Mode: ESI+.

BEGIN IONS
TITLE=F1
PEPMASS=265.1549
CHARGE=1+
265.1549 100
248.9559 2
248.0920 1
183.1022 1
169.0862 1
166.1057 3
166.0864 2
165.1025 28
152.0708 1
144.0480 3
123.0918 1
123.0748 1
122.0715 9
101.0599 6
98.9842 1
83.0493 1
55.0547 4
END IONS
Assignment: Composition C14H21N2O3+; not identified further. tR 56 s.
Assigned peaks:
  265.1549 = C14H21N2O3+ (precursor)
  166.0864 = C9H12NO2+ (C5H9NO lost)
  165.1025 = C9H13N2O+
  152.0708 = C8H10NO2+
  123.0918 = C7H11N2+
  101.0599 = C5H9O2+
  83.0493 = C5H7O+
  55.0547 = C4H7+

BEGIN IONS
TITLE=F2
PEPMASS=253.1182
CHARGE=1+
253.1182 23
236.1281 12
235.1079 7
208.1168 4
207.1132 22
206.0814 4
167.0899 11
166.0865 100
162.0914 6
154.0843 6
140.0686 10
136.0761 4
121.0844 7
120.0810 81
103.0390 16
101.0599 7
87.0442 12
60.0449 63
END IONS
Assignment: [M+H]+ of C12H16N2O4. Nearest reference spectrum Ser-phe, NC(CO)C(=O)NC(Cc1ccccc1)C(=O)O; the fit is partial, so an isomer is as likely. tR 57 s.
Assigned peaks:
  253.1182 = C12H17N2O4+ (precursor)
  235.1079 = C12H15N2O3+ (H2O lost)
  207.1132 = C11H15N2O2+ (CH2O2 lost)
  166.0865 = C9H12NO2+ (C3H5NO2 lost)
  162.0914 = C10H12NO+ (C2H5NO3 lost)
  136.0761 = C8H10NO+
  120.0810 = C8H10N+
  60.0449 = C2H6NO+

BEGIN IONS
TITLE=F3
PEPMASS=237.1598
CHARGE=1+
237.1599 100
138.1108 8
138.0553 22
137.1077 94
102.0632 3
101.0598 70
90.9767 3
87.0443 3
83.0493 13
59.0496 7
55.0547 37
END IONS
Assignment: Composition C13H21N2O2+; not identified further. tR 58 s.
Assigned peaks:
  237.1599 = C13H21N2O2+ (precursor)
  138.0553 = C7H8NO2+ (C6H13N lost)
  137.1077 = C8H13N2+
  101.0598 = C5H9O2+
  83.0493 = C5H7O+
  59.0496 = C3H7O+
  55.0547 = C4H7+

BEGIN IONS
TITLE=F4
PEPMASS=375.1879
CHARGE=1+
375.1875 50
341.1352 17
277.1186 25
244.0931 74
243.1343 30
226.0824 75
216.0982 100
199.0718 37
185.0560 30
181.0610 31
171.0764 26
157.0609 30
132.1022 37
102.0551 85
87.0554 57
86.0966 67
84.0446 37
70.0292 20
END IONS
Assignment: Ion C15H27N4O7+, likely [M+H]+ of C15H26N4O7; structure open. tR 58 s.
Structure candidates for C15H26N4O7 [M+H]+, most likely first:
  7% Asn-Glu-Ile, CCC(C)C(NC(=O)C(CCC(=O)O)NC(=O)C(N)CC(N)=O)C(=O)O
  6% Asn-Glu-Leu, CC(C)CC(NC(=O)C(CCC(=O)O)NC(=O)C(N)CC(N)=O)C(=O)O
  87% not listed
Assigned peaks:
  375.1875 = C15H27N4O7+ (precursor)
  277.1186 = C14H17N2O4+ (CH10N2O3 lost)
  244.0931 = C9H14N3O5+
  243.1343 = C11H19N2O4+
  226.0824 = C9H12N3O4+
  216.0982 = C8H14N3O4+
  199.0718 = C8H11N2O4+
  185.0560 = C7H9N2O4+
  181.0610 = C8H9N2O3+
  171.0764 = C7H11N2O3+
  157.0609 = C6H9N2O3+
  132.1022 = C6H14NO2+
  102.0551 = C4H8NO2+
  87.0554 = C3H7N2O+
  86.0966 = C5H12N+
  84.0446 = C4H6NO+
  70.0292 = C3H4NO+

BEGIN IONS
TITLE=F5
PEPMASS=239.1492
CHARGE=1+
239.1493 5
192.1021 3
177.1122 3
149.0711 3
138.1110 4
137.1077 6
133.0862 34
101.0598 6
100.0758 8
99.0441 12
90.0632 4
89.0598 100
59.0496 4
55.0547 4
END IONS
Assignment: Composition C10H23O6+; not identified further. May be an in-source fragment. tR 59 s.
Assigned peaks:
  239.1493 = C10H23O6+ (precursor)
  133.0862 = C6H13O3+
  101.0598 = C5H9O2+
  99.0441 = C5H7O2+
  89.0598 = C4H9O2+

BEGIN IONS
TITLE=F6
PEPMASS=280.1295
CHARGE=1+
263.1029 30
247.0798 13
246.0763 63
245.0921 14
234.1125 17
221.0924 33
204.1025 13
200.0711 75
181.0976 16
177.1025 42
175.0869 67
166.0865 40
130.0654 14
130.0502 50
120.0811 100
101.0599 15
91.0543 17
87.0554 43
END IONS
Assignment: [M+H]+ of C13H17N3O4. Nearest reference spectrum asparaginyl-phenylalanine, NC(CC(N)=O)C(=O)NC(Cc1ccccc1)C(=O)O; the fit is partial, so an isomer is as likely. tR 60 s.
Assigned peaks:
  263.1029 = C13H15N2O4+ (NH3 lost)
  245.0921 = C13H13N2O3+ (H2O + NH3 lost)
  221.0924 = C11H13N2O3+ (C2H5NO lost)
  200.0711 = C12H10NO2+ (CH8N2O2 lost)
  177.1025 = C10H13N2O+
  175.0869 = C10H11N2O+
  166.0865 = C9H12NO2+
  130.0654 = C9H8N+
  120.0811 = C8H10N+
  91.0543 = C7H7+
  87.0554 = C3H7N2O+

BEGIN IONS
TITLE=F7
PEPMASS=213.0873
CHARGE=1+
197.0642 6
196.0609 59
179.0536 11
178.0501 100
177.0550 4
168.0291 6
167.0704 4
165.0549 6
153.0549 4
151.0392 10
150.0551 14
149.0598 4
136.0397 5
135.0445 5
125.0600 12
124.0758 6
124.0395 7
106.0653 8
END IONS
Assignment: Ion C9H13N2O4+, likely [M+NH4]+ of C9H9NO4; structure open. tR 64 s.
Structure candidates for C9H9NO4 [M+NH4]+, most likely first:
  6% N-Acetyl Mesalazine, CC(=O)Nc1ccc(O)c(C(=O)O)c1
  4% 2-Hydroxy-7-methoxy-2H-1,4-benzoxazin-3(4H)-one, COc1ccc2c(c1)OC(O)C(=O)N2
  90% not listed
Assigned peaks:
  196.0609 = C9H10NO4+ (NH3 lost)
  178.0501 = C9H8NO3+ (H2O + NH3 lost)
  168.0291 = C7H6NO4+ (C2H7N lost)
  153.0549 = C8H9O3+ (CH4N2O lost)
  151.0392 = C8H7O3+ (CH6N2O lost)
  150.0551 = C8H8NO2+ (CH5NO2 lost)
  136.0397 = C7H6NO2+ (C2H7NO2 lost)
  135.0445 = C8H7O2+ (CH6N2O2 lost)
  125.0600 = C7H9O2+ (C2H4N2O2 lost)
  124.0758 = C7H10NO+ (C2H3NO3 lost)
  124.0395 = C6H6NO2+ (C3H7NO2 lost)
  106.0653 = C7H8N+

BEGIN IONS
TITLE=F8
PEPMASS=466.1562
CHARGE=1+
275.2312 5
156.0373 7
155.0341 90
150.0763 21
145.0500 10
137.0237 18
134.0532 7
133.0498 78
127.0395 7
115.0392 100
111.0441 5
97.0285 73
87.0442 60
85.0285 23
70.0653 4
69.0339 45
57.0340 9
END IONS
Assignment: Composition C18H28NO13+; not identified further. tR 65 s.
Assigned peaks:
  155.0341 = C7H7O4+
  150.0763 = C5H12NO4+
  145.0500 = C6H9O4+
  137.0237 = C7H5O3+
  133.0498 = C5H9O4+
  127.0395 = C6H7O3+
  115.0392 = C5H7O3+
  111.0441 = C6H7O2+
  97.0285 = C5H5O2+
  87.0442 = C4H7O2+
  85.0285 = C4H5O2+
  69.0339 = C4H5O+
  57.0340 = C3H5O+

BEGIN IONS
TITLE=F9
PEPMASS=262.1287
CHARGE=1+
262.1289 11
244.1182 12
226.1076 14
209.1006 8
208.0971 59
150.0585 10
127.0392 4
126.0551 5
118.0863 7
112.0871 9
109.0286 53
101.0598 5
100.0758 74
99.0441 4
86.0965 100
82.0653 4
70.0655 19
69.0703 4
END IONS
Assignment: Ion C11H20NO6+, likely [M+H]+ of C11H19NO6; structure open. tR 68 s.
Structure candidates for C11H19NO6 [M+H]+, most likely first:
  14% CC(O)(CC(=O)O)CC(=O)NCCCCC(=O)O (in silico)
  86% not listed
Assigned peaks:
  262.1289 = C11H20NO6+ (precursor)
  244.1182 = C11H18NO5+ (H2O lost)
  226.1076 = C11H16NO4+ (2 H2O lost)
  208.0971 = C11H14NO3+ (3 H2O lost)
  127.0392 = C6H7O3+
  126.0551 = C6H8NO2+
  118.0863 = C5H12NO2+
  109.0286 = C6H5O2+
  101.0598 = C5H9O2+
  100.0758 = C5H10NO+
  86.0965 = C5H12N+
  82.0653 = C5H8N+
  70.0655 = C4H8N+

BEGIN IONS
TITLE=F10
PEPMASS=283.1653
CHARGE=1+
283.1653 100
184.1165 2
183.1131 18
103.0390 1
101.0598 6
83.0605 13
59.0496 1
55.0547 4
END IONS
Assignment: Best ion formula, uncertain: C14H23N2O4+. tR 75 s.
Structure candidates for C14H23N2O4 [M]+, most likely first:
  16% Cc1n(CCCCC(=O)O)cc[n+]1CCCCC(=O)O (in silico)
  84% not listed
Assigned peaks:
  283.1653 = C14H23N2O4+ (precursor)
  183.1131 = C9H15N2O2+
  103.0390 = C4H7O3+
  101.0598 = C5H9O2+
  83.0605 = C4H7N2+
  59.0496 = C3H7O+
  55.0547 = C4H7+

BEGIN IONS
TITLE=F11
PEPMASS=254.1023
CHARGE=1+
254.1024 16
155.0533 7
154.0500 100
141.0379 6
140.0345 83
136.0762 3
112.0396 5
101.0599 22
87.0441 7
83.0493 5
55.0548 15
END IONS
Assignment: Composition C12H16NO5+; not identified further. tR 76 s.
Assigned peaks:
  254.1024 = C12H16NO5+ (precursor)
  154.0500 = C7H8NO3+
  140.0345 = C6H6NO3+
  112.0396 = C5H6NO2+
  101.0599 = C5H9O2+
  87.0441 = C4H7O2+
  83.0493 = C5H7O+
  55.0548 = C4H7+

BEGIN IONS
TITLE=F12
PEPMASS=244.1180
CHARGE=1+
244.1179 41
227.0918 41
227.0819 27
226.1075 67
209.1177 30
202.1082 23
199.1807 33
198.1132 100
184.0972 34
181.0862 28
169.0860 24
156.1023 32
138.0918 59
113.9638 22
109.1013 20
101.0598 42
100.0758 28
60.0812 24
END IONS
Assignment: Ion C11H18NO5+, likely [M+H]+ of C11H17NO5; structure open. tR 77 s.
Assigned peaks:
  244.1179 = C11H18NO5+ (precursor)
  227.0918 = C11H15O5+ (NH3 lost)
  226.1075 = C11H16NO4+ (H2O lost)
  202.1082 = C9H16NO4+ (C2H2O lost)
  198.1132 = C10H16NO3+ (CH2O2 lost)
  184.0972 = C9H14NO3+ (C2H4O2 lost)
  181.0862 = C10H13O3+ (CH5NO2 lost)
  169.0860 = C9H13O3+ (C2H5NO2 lost)
  156.1023 = C8H14NO2+ (C3H4O3 lost)
  138.0918 = C8H12NO+
  109.1013 = C8H13+
  101.0598 = C5H9O2+
  100.0758 = C5H10NO+
  60.0812 = C3H10N+

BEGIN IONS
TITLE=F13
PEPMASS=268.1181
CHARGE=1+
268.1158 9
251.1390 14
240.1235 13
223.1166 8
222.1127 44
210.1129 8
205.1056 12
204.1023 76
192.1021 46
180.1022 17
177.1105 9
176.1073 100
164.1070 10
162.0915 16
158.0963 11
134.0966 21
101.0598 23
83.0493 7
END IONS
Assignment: Composition C13H18NO5+; not identified further. tR 77 s.
Assigned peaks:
  268.1158 = C13H18NO5+ (precursor)
  240.1235 = C12H18NO4+ (CO lost)
  222.1127 = C12H16NO3+ (CH2O2 lost)
  210.1129 = C11H16NO3+ (C2H2O2 lost)
  204.1023 = C12H14NO2+ (CH2O2 + H2O lost)
  192.1021 = C11H14NO2+ (C2H4O3 lost)
  180.1022 = C10H14NO2+ (C3H4O3 lost)
  176.1073 = C11H14NO+ (C2H4O4 lost)
  164.1070 = C10H14NO+
  162.0915 = C10H12NO+
  158.0963 = C11H12N+
  134.0966 = C9H12N+
  101.0598 = C5H9O2+
  83.0493 = C5H7O+

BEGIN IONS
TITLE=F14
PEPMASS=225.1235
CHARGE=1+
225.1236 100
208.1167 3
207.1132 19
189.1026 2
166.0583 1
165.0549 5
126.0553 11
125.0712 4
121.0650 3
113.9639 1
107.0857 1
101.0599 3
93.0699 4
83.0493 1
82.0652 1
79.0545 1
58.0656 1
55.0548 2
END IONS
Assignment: Ion C11H17N2O3+, likely [M+H]+ of C11H16N2O3; structure open. tR 85 s.
Assigned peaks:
  225.1236 = C11H17N2O3+ (precursor)
  207.1132 = C11H15N2O2+ (H2O lost)
  189.1026 = C11H13N2O+ (2 H2O lost)
  165.0549 = C9H9O3+ (C2H8N2 lost)
  126.0553 = C6H8NO2+ (C5H9NO lost)
  125.0712 = C6H9N2O+
  121.0650 = C8H9O+
  107.0857 = C8H11+
  101.0599 = C5H9O2+
  93.0699 = C7H9+
  83.0493 = C5H7O+
  82.0652 = C5H8N+
  79.0545 = C6H7+
  58.0656 = C3H8N+
  55.0548 = C4H7+

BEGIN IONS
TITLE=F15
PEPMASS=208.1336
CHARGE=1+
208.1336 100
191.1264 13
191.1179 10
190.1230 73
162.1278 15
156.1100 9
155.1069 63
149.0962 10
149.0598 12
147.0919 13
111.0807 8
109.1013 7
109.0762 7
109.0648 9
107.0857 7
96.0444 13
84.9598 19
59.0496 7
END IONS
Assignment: Best ion formula, uncertain: C12H18NO2+. tR 85 s.
Assigned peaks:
  208.1336 = C12H18NO2+ (precursor)
  190.1230 = C12H16NO+ (H2O lost)
  162.1278 = C11H16N+ (CH2O2 lost)
  155.1069 = C9H15O2+ (C3H3N lost)
  149.0962 = C10H13O+ (C2H5NO lost)
  149.0598 = C9H9O2+ (C3H9N lost)
  111.0807 = C7H11O+ (C5H7NO lost)
  109.1013 = C8H13+ (C4H5NO2 lost)
  109.0648 = C7H9O+ (C5H9NO lost)
  107.0857 = C8H11+
  96.0444 = C5H6NO+
  59.0496 = C3H7O+

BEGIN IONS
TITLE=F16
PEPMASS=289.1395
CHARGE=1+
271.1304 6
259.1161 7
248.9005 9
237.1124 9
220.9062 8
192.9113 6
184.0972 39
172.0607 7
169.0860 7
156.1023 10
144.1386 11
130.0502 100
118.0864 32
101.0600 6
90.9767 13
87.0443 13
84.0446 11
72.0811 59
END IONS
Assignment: Ion C12H21N2O6+, likely [M+H]+ of C12H20N2O6; structure open. Likely class: Carboxylic acids and derivatives. tR 87 s.
Structure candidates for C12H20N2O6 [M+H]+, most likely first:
  22% CC(=O)NC(CCC(=O)NC(C(=O)O)C(C)C)C(=O)O (in silico)
  78% not listed
Assigned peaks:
  184.0972 = C9H14NO3+
  172.0607 = C7H10NO4+
  169.0860 = C9H13O3+
  156.1023 = C8H14NO2+
  144.1386 = C8H18NO+
  130.0502 = C5H8NO3+
  118.0864 = C5H12NO2+
  101.0600 = C5H9O2+
  87.0443 = C4H7O2+
  84.0446 = C4H6NO+
  72.0811 = C4H10N+

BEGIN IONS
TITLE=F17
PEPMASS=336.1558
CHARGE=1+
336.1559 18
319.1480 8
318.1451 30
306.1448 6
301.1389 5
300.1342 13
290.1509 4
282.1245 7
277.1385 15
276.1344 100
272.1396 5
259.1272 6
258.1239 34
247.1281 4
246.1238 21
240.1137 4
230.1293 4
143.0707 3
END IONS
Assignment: Ion C16H22N3O5+, likely [M+H]+ of C16H21N3O5; structure open. tR 87 s.
Assigned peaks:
  336.1559 = C16H22N3O5+ (precursor)
  318.1451 = C16H20N3O4+ (H2O lost)
  306.1448 = C15H20N3O4+ (CH2O lost)
  300.1342 = C16H18N3O3+ (2 H2O lost)
  290.1509 = C15H20N3O3+ (CH2O2 lost)
  282.1245 = C16H16N3O2+ (3 H2O lost)
  276.1344 = C14H18N3O3+ (C2H4O2 lost)
  272.1396 = C15H18N3O2+ (CH2O2 + H2O lost)
  258.1239 = C14H16N3O2+ (C2H6O3 lost)
  246.1238 = C13H16N3O2+ (C3H6O3 lost)
  230.1293 = C13H16N3O+

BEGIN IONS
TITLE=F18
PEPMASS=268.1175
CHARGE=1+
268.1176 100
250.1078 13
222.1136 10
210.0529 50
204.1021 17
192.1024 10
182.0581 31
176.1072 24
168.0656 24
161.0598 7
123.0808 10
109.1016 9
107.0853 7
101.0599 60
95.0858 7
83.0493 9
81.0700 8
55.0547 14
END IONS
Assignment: Best ion formula, uncertain: C13H18NO5+. tR 105 s.
Assigned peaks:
  268.1176 = C13H18NO5+ (precursor)
  250.1078 = C13H16NO4+ (H2O lost)
  222.1136 = C12H16NO3+ (CH2O2 lost)
  210.0529 = C10H10O5+•
  204.1021 = C12H14NO2+ (CH2O2 + H2O lost)
  192.1024 = C11H14NO2+ (C2H4O3 lost)
  182.0581 = C9H10O4+•
  176.1072 = C11H14NO+ (C2H4O4 lost)
  168.0656 = C8H10NO3+
  161.0598 = C10H9O2+
  123.0808 = C8H11O+
  109.1016 = C8H13+
  107.0853 = C8H11+
  101.0599 = C5H9O2+
  95.0858 = C7H11+
  83.0493 = C5H7O+
  81.0700 = C6H9+
  55.0547 = C4H7+

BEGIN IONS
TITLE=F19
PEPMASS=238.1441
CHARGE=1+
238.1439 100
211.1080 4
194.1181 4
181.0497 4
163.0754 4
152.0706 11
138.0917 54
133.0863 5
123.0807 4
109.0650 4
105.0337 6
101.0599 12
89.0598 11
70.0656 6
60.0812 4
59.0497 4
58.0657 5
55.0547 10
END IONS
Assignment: Composition C13H20NO3+; not identified further. tR 107 s.
Assigned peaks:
  238.1439 = C13H20NO3+ (precursor)
  194.1181 = C11H16NO2+ (C2H4O lost)
  163.0754 = C10H11O2+ (C3H9NO lost)
  152.0706 = C8H10NO2+ (C5H10O lost)
  138.0917 = C8H12NO+
  123.0807 = C8H11O+
  109.0650 = C7H9O+
  105.0337 = C7H5O+
  101.0599 = C5H9O2+
  70.0656 = C4H8N+
  60.0812 = C3H10N+
  59.0497 = C3H7O+
  58.0657 = C3H8N+
  55.0547 = C4H7+

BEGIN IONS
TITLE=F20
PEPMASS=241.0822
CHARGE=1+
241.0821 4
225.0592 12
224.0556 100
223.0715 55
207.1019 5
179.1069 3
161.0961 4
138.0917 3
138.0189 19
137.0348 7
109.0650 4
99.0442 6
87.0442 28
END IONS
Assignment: Ion C10H13N2O5+, likely [M+H]+ of C10H12N2O5; structure open. tR 109 s.
Assigned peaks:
  241.0821 = C10H13N2O5+ (precursor)
  224.0556 = C10H10NO5+ (NH3 lost)
  223.0715 = C10H11N2O4+ (H2O lost)
  138.0189 = C6H4NO3+
  137.0348 = C6H5N2O2+
  109.0650 = C7H9O+
  99.0442 = C5H7O2+
  87.0442 = C4H7O2+

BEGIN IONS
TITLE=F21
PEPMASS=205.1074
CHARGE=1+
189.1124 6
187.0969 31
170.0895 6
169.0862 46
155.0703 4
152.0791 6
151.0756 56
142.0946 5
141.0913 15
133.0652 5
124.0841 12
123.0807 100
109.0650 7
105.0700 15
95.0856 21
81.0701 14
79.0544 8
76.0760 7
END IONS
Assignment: Ion C9H17O5+, likely [M+H]+ of C9H16O5; structure open. tR 110 s.
Assigned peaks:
  187.0969 = C9H15O4+ (H2O lost)
  169.0862 = C9H13O3+ (2 H2O lost)
  151.0756 = C9H11O2+ (3 H2O lost)
  141.0913 = C8H13O2+ (CH2O2 + H2O lost)
  133.0652 = C9H9O+ (H8O4 lost)
  123.0807 = C8H11O+ (CH6O4 lost)
  109.0650 = C7H9O+ (C2H8O4 lost)
  105.0700 = C8H9+
  95.0856 = C7H11+
  81.0701 = C6H9+
  79.0544 = C6H7+

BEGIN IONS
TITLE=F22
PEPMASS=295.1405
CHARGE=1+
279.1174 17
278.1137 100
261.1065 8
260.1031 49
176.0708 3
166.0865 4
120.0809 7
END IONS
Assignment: Ion C13H19N4O4+, likely [M+NH4]+ of C13H15N3O4; structure open. tR 114 s.
Assigned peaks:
  278.1137 = C13H16N3O4+ (NH3 lost)
  260.1031 = C13H14N3O3+ (H2O + NH3 lost)
  166.0865 = C9H12NO2+
  120.0809 = C8H10N+

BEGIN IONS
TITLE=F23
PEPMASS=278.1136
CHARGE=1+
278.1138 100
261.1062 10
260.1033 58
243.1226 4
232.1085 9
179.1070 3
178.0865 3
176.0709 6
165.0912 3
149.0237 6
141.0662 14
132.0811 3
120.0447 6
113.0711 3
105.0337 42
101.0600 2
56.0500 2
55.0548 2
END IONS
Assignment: Composition C13H16N3O4+; not identified further. tR 114 s.
Assigned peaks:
  278.1138 = C13H16N3O4+ (precursor)
  260.1033 = C13H14N3O3+ (H2O lost)
  232.1085 = C12H14N3O2+ (CH2O2 lost)
  179.1070 = C11H15O2+ (C2HN3O2 lost)
  178.0865 = C10H12NO2+
  176.0709 = C10H10NO2+
  165.0912 = C10H13O2+
  149.0237 = C8H5O3+
  141.0662 = C6H9N2O2+
  132.0811 = C9H10N+
  120.0447 = C7H6NO+
  113.0711 = C5H9N2O+
  105.0337 = C7H5O+
  101.0600 = C5H9O2+
  56.0500 = C3H6N+

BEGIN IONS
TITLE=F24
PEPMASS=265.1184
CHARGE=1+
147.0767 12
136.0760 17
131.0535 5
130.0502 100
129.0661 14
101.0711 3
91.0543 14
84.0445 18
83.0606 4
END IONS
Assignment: Neutral formula C13H16N2O4 ([M+H]+); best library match Phenylacetylglutamine, SMILES NC(=O)CCC(NC(=O)Cc1ccccc1)C(=O)O. tR 124 s.
Assigned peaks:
  147.0767 = C5H11N2O3+ (*NC(CCC(N)=O)C(=O)O)
  136.0760 = C8H10NO+ (*NC(=O)Cc1ccccc1)
  130.0502 = C5H8NO3+ (*C(CCC(N)=O)C(=O)O)
  129.0661 = C5H9N2O2+
  101.0711 = C4H9N2O+
  91.0543 = C7H7+ benzyl/tropylium
  84.0445 = C4H6NO+
  83.0606 = C4H7N2+

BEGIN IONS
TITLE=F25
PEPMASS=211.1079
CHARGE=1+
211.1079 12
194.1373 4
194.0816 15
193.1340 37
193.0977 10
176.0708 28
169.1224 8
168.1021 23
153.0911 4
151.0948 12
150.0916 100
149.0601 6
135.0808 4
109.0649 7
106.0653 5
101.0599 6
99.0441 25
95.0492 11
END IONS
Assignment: Ion C10H15N2O3+, likely [M+H]+ of C10H14N2O3; structure open. tR 129 s.
Assigned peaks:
  211.1079 = C10H15N2O3+ (precursor)
  194.0816 = C10H12NO3+ (NH3 lost)
  193.0977 = C10H13N2O2+ (H2O lost)
  176.0708 = C10H10NO2+ (H2O + NH3 lost)
  168.1021 = C9H14NO2+ (HNCO lost)
  150.0916 = C9H12NO+ (CH3NO2 lost)
  149.0601 = C9H9O2+ (CH6N2O lost)
  135.0808 = C9H11O+ (CH4N2O2 lost)
  109.0649 = C7H9O+
  106.0653 = C7H8N+
  101.0599 = C5H9O2+
  99.0441 = C5H7O2+
  95.0492 = C6H7O+

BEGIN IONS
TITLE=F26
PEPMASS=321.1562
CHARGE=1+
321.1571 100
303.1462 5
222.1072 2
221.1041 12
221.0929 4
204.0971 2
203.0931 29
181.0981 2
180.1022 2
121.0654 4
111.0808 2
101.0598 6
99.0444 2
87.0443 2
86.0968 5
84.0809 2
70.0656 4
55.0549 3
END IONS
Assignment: Best ion formula, uncertain: C15H21N4O4+. tR 135 s.
Assigned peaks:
  321.1571 = C15H21N4O4+ (precursor)
  303.1462 = C15H19N4O3+ (H2O lost)
  221.1041 = C10H13N4O2+
  221.0929 = C11H13N2O3+
  203.0931 = C10H11N4O+
  181.0981 = C9H13N2O2+
  180.1022 = C10H14NO2+
  121.0654 = C8H9O+
  111.0808 = C7H11O+
  101.0598 = C5H9O2+
  99.0444 = C5H7O2+
  87.0443 = C4H7O2+
  86.0968 = C5H12N+
  84.0809 = C5H10N+
  70.0656 = C4H8N+
  55.0549 = C4H7+

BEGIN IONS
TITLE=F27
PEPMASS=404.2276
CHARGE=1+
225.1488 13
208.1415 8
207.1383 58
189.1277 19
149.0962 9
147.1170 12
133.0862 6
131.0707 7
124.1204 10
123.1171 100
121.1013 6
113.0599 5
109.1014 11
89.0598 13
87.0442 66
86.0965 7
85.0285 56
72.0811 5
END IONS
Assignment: Ion C19H34NO8+, likely [M+NH4]+ of C19H30O8; structure open. tR 139 s.
Structure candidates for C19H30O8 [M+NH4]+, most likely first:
  23% CC(=O)C=C(O)C1=C(C)CC(OC2OC(CO)C(O)C(O)C2O)CC1(C)C
  8% CC(=O)C=CC12OC1(C)CC(OC1OC(CO)C(O)C(O)C1O)CC2(C)C
  6% Sonchuionoside C, CC(=O)C=CC1=C(C)C(O)C(OC2OC(CO)C(O)C(O)C2O)CC1(C)C
  4% Citroside A, CC(=O)C=C=C1C(C)(C)CC(O)CC1(C)OC1OC(CO)C(O)C(O)C1O
  59% not listed
Assigned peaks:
  225.1488 = C13H21O3+
  207.1383 = C13H19O2+
  189.1277 = C13H17O+
  149.0962 = C10H13O+
  147.1170 = C11H15+
  133.0862 = C6H13O3+
  131.0707 = C6H11O3+
  123.1171 = C9H15+
  121.1013 = C9H13+
  113.0599 = C6H9O2+
  109.1014 = C8H13+
  89.0598 = C4H9O2+
  87.0442 = C4H7O2+
  85.0285 = C4H5O2+

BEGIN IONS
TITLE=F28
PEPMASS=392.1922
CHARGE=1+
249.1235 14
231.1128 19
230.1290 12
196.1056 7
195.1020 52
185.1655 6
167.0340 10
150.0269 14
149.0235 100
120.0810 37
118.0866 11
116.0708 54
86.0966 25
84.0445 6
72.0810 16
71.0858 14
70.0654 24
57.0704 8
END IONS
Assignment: Composition C17H30NO9+; not identified further. tR 141 s.
Assigned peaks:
  195.1020 = C11H15O3+
  167.0340 = C8H7O4+
  149.0235 = C8H5O3+
  71.0858 = C5H11+
  57.0704 = C4H9+

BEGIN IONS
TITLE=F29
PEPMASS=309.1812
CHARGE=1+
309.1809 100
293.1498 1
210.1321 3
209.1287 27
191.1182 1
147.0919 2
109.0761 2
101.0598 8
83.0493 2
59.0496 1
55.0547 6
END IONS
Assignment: Best ion formula, uncertain: C16H25N2O4+. tR 141 s.
Assigned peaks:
  309.1809 = C16H25N2O4+ (precursor)
  293.1498 = C15H21N2O4+ (CH4 lost)
  209.1287 = C11H17N2O2+
  147.0919 = C9H11N2+
  109.0761 = C6H9N2+
  101.0598 = C5H9O2+
  83.0493 = C5H7O+
  55.0547 = C4H7+

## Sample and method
Organism: Homo sapiens
Instrument: Q Exactive
Study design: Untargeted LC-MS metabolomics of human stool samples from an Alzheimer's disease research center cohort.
Material: stool
Title: U19 Stanford ADRC Samples
